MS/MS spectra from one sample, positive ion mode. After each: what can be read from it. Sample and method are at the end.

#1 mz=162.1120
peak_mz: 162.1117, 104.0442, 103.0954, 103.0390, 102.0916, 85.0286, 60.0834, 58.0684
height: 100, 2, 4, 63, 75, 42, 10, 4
annotation: C7H16NO3+ precursor, -, -, C4H7O3+ (C3H9N lost), C5H12NO+ (C2H4O2 lost), C4H5O2+ (C3H11NO lost), -, -
What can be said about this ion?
Composition C7H16NO3+; not identified further. Estimated probability 1.00. Eluted at 16 s.

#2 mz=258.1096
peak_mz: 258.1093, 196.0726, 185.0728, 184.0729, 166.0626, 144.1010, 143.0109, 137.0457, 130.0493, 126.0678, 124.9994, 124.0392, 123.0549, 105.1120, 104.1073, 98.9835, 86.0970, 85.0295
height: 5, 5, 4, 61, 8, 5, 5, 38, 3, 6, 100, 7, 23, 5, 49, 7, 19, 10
annotation: C8H21NO6P+ precursor, -, -, C5H15NO4P+ (C3H6O2 lost), C5H13NO3P+ (C3H8O3 lost), -, -, -, -, -, C2H6O4P+ (C6H15NO2 lost), -, -, -, C5H14NO+ (C3H7O5P lost), H4O4P+ (C8H17NO2 lost), C5H12N+ (C3H9O6P lost), -
Best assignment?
Tentative: Glycero-3-phosphocholine (C8H20NO6P, [M+H]+), C[N+](C)(C)CCOP(=O)([O-])OCC(O)CO, or a close isomer. Eluted at 19 s.

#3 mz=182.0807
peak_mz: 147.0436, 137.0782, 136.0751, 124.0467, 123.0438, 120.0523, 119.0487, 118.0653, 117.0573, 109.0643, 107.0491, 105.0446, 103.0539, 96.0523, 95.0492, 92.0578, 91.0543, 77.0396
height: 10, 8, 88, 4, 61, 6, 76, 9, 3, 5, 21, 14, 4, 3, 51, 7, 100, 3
annotation: C9H7O2+ (H2O + NH3 lost), -, C8H10NO+ tyrosine immonium, -, C7H7O2+ (C2H5NO lost), -, C8H7O+ (CH5NO2 lost), C8H8N+ (CH2O2 + H2O lost), -, C7H9O+ from *Cc1ccc(O)cc1, C7H7O+ hydroxybenzyl, -, C8H7+ (CH5NO3 lost), -, C6H7O+ from *c1ccc(O)cc1, -, C7H7+ benzyl/tropylium, C6H5+ phenyl
Best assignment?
[M+H]+, C9H11NO3, C(=O)(O)C(N)Cc1ccc(O)cc1, Tyrosine [level 2]. Eluted at 20 s.

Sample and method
Source given for the study: food metagenome
Acquired on: maXis
Preparation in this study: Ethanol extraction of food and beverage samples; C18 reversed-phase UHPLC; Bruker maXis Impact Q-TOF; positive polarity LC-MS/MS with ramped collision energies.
Material: food and beverage
Extract: ethanol
Method: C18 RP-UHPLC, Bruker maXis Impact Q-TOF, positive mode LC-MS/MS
Project: Global Foodomics dataset 3500
